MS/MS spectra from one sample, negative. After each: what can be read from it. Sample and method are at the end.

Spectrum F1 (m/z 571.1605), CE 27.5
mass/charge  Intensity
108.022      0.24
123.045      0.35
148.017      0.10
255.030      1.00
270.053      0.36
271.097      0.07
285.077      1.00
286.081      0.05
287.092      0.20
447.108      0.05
Composition C32H27O10-; not identified further.

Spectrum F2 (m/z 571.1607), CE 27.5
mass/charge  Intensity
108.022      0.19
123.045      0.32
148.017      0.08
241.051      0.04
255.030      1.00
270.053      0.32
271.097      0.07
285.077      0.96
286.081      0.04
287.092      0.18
Composition C32H27O10-; not identified further.

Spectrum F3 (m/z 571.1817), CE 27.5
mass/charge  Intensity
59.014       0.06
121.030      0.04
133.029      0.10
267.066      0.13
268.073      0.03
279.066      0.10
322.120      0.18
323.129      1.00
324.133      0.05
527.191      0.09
Likely formula C29H32O12 ([M-H]-, ion C29H31O12-). Class: Isoflavonoids.

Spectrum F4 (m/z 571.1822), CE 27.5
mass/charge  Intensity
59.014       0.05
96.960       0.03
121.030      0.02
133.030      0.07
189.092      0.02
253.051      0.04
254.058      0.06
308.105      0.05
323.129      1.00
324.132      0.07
Likely formula C29H32O12 ([M-H]-, ion C29H31O12-). Class: Isoflavonoids.

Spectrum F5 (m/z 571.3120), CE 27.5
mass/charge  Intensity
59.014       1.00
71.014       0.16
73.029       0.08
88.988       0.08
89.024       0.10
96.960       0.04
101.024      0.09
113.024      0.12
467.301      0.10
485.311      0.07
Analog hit: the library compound | C=C1C(OC2OC(CO)C(O)C(O)C2O)CC2C(C)(C)C(O)CCC2(C)C1CCC(C)=CCOC(=O)CC(=O)O | [M-H]- | delta +2.0157 | +H2. (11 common, 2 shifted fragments) Formula C29H48O11, [M-H]-.

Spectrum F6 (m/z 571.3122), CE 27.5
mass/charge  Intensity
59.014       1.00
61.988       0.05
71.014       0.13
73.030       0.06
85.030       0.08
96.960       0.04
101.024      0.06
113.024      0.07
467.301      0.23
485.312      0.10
Level 3: related to the [M-H]- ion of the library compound, C=C1C(OC2OC(CO)C(O)C(O)C2O)CC2C(C)(C)C(O)CCC2(C)C1CCC(C)=CCOC(=O)CC(=O)O, with +H2 (+2.0157 Da). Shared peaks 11, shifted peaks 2. So [M-H]- of C29H48O11. The formula is firmer than the structure.

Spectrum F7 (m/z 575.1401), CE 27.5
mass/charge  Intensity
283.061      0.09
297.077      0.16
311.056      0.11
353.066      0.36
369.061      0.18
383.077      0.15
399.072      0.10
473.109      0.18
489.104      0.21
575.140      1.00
Likely formula C27H28O14 ([M-H]-, ion C27H27O14-). Class: Flavonoids.
Ranked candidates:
CC1OC(c2c(O)c(C3OC(CO)C(O)C(O)C3O)c3oc(-c4ccc(O)cc4)cc(=O)c3c2O)C(O)C(O)C1=O as [M-H]- (in silico) (0.08)
Vicenin 2, O=c1cc(-c2ccc(O)cc2)oc2c(C3OC(CO)C(O)C(O)C3O)c(O)c(C3OC(CO)C(O)C(O)C3O)c(O)c12 as [M-H-H2O]- (0.03)
other (0.89)

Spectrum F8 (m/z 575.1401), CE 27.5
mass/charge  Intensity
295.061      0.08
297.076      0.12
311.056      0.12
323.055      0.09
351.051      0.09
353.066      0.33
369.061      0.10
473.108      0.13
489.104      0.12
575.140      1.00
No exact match. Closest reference: Schaftoside, O=c1cc(-c2ccc(O)cc2)oc2c(C3OCC(O)C(O)C3O)c(O)c(C3OC(CO)C(O)C(O)C3O)c(O)c12 ([M-H]- 563.1406), shifted by +12.0000 (+C). 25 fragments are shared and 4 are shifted. Formula C27H28O14, [M-H]-. The link is tentative.

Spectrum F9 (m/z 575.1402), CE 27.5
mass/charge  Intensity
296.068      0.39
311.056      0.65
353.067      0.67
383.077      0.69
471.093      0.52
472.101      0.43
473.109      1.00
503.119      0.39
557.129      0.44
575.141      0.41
Likely formula C27H28O14 ([M-H]-, ion C27H27O14-).

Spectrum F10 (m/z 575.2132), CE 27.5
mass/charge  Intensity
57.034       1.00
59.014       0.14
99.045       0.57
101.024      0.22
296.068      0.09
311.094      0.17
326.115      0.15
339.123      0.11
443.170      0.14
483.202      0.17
Likely formula C29H36O12 ([M-H]-, ion C29H35O12-).

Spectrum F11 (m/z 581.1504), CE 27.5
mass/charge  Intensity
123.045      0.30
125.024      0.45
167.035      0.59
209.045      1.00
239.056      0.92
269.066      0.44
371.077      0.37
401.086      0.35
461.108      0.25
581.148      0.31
[M-H]- of C26H30O15; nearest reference c1c(C2CC(=O)c3c(OC4OC(CO)C(O)C(O)C4O)cc(O)c(C4OCC(O)C(O)C4O)c3O2)ccc(O)c1O, or a close isomer.

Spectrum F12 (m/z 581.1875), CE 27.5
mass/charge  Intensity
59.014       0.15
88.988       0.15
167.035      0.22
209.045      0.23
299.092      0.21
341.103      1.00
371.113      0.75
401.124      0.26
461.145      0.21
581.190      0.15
C27H34O14, seen as [M-H]-. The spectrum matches 1-[2,4,6-Trihydroxy-3,5-bis(beta-D-glucopyranosyl)phenyl]-3-phenyl-1-propanone, O=C(CCc1ccccc1)c1c(O)c(C2OC(CO)C(O)C(O)C2O)c(O)c(C2OC(CO)C(O)C(O)C2O)c1O (MSI level 2). Belongs to Linear 1,3-diarylpropanoids.

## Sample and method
Organism listed for the study: Erythrina variegata
Instrument: Q Exactive
Study: Reference metabolome of Erythrina variegata, several tissues, redundant spectra removed
